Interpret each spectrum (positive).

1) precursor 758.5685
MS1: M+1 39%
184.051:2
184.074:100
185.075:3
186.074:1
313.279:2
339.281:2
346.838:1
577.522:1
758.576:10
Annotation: phosphatidylcholine; PC 34:2; C42H80NO8P; [M+H]+. It comes off at 283 s. Collision energy 20.
Peak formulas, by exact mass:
  184.074 C5H15NO4P+
  758.576 C42H81NO8P+ (precursor)

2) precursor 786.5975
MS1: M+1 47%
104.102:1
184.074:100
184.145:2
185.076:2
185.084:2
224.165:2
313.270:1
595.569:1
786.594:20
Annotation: [M+H]+ of PC 36:2, C44H84NO8P (rule-based lipid annotation). It comes off at 284 s. Collision energy 20.
Peak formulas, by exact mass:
  184.074 C5H15NO4P+
  786.594 C44H85NO8P+ (precursor)

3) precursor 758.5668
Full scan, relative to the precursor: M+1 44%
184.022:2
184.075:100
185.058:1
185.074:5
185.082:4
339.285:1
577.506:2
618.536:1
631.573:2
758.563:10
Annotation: Fragments are those of a phosphatidylcholine. Mass fits PC 34:2, C42H80NO8P, as [M+H]+. Only the total of carbons and double bonds is known. It comes off at 285 s. Collision energy 20.
Peak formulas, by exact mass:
  184.075 C5H15NO4P+
  185.082 C9H13O4+

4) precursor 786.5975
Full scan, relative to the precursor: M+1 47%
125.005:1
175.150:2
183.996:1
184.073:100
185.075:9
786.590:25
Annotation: phosphatidylcholine; PC 36:2; C44H84NO8P; [M+H]+. Sum composition; the individual chains are not resolved. It comes off at 285 s. Collision energy 20.
Peak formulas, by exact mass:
  184.073 C5H15NO4P+

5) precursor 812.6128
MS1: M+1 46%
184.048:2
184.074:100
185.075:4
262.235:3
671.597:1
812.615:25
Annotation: Level 3: PC 38:3 | C46H86NO8P | [M+H]+. Only the total of carbons and double bonds is known. It comes off at 285 s. Collision energy 20.
Peak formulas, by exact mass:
  184.074 C5H15NO4P+
  812.615 C46H87NO8P+ (precursor)

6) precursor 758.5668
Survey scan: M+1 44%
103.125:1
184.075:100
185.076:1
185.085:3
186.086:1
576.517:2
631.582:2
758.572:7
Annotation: phosphatidylcholine; PC 34:2; C42H80NO8P; [M+H]+. Sum composition; the individual chains are not resolved. It comes off at 286 s. Collision energy 20.
Peak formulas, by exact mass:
  184.075 C5H15NO4P+
  758.572 C42H81NO8P+ (precursor)

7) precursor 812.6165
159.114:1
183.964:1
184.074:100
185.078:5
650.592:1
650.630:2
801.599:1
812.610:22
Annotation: PC 38:3, C46H86NO8P, [M+H]+; phosphatidylcholine by its class-specific fragments. It comes off at 286 s. Collision energy 20.
Peak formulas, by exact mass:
  184.074 C5H15NO4P+
  812.610 C46H87NO8P+ (precursor)

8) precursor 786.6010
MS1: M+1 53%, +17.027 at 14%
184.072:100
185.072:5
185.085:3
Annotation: Composition C44H85NO8P+; not identified further. Likely class: Glycerophospholipids. Estimated probability 1.00. It comes off at 287 s. Collision energy 20.
Peak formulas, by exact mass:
  184.072 C9H12O4+•

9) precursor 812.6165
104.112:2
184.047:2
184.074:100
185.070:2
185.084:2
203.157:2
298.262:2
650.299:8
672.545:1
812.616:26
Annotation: Fragments are those of a phosphatidylcholine. Mass fits PC 38:3, C46H86NO8P, as [M+H]+. It comes off at 287 s. Collision energy 20.
Peak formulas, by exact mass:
  184.074 C5H15NO4P+
  812.616 C46H87NO8P+ (precursor)

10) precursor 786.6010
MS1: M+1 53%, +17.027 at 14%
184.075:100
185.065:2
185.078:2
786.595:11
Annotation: Composition C44H85NO8P+; not identified further. Estimated probability 0.94. It comes off at 287 s. Collision energy 20.
Peak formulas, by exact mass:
  184.075 C12H10NO+
  786.595 C44H85NO8P+ (precursor)

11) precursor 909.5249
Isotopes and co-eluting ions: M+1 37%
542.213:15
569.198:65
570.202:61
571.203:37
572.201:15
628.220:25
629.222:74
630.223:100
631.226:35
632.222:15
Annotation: Unknown. It comes off at 288 s. Collision energy 20.

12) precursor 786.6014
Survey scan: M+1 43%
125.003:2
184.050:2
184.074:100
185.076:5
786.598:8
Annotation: Composition C44H85NO8P+; not identified further. Likely class: Glycerophospholipids. Estimated probability 1.00. It comes off at 288 s. Collision energy 20.
Peak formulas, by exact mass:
  184.074 C5H15NO4P+
  786.598 C44H85NO8P+ (precursor)

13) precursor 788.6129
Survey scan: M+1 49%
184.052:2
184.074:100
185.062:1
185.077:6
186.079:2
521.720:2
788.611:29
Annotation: phosphatidylcholine; PC 36:1; C44H86NO8P; [M+H]+. It comes off at 291 s. Collision energy 20.
Peak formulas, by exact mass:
  184.074 C5H15NO4P+
  788.611 C44H87NO8P+ (precursor)

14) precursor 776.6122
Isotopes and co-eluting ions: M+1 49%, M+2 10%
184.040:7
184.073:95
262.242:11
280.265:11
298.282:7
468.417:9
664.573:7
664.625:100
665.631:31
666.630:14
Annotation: PC 35:0, C43H86NO8P, [M+H]+; phosphatidylcholine by its class-specific fragments. It comes off at 291 s. Collision energy 20.
Peak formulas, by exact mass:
  184.040 C11H6NO2+
  184.073 C5H15NO4P+
  280.265 C18H34NO+
  664.625 C42H82NO4+

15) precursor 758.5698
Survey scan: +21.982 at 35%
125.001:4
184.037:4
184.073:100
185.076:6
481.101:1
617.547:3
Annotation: PC 34:2, C42H80NO8P, [M+H]+; phosphatidylcholine by its class-specific fragments. It comes off at 292 s. Collision energy 20.
Peak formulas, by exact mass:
  184.037 C4H11NO5P+
  184.073 C5H15NO4P+

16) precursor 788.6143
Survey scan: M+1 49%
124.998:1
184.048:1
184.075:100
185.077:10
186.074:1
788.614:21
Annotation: [M+H]+ of PC 36:1, C44H86NO8P (rule-based lipid annotation). It comes off at 293 s. Collision energy 20.
Peak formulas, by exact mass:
  184.075 C5H15NO4P+
  788.614 C44H87NO8P+ (precursor)

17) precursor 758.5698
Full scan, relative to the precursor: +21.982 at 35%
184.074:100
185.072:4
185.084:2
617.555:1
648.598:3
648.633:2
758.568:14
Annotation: phosphatidylcholine; PC 34:2; C42H80NO8P; [M+H]+. Sum composition; the individual chains are not resolved. It comes off at 293 s. Collision energy 20.
Peak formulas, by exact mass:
  184.074 C5H15NO4P+
  758.568 C42H81NO8P+ (precursor)

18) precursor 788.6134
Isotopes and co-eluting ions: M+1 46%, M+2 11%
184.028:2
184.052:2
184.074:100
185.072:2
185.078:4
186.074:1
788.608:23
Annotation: PC 36:1, C44H86NO8P, [M+H]+; phosphatidylcholine by its class-specific fragments. It comes off at 294 s. Collision energy 20.
Peak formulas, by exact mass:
  184.074 C5H15NO4P+

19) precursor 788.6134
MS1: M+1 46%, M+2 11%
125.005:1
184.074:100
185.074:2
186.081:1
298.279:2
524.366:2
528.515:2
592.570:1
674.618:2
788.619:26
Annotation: Lipid: PC 36:1 (C44H86NO8P, [M+H]+). Sum composition; the individual chains are not resolved. It comes off at 296 s. Collision energy 20.
Peak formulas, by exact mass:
  184.074 C5H15NO4P+
  788.619 C44H87NO8P+ (precursor)

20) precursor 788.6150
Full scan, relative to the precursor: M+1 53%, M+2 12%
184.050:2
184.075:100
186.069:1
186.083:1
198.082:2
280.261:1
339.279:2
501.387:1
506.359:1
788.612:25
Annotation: Lipid: PC 36:1 (C44H86NO8P, [M+H]+). Sum composition; the individual chains are not resolved. It comes off at 297 s. Collision energy 20.
Peak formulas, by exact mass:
  184.075 C5H15NO4P+
  788.612 C44H87NO8P+ (precursor)

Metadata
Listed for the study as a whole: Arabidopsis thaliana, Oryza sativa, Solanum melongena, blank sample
MS platform: Waters XEVO-G2QTOF
Study: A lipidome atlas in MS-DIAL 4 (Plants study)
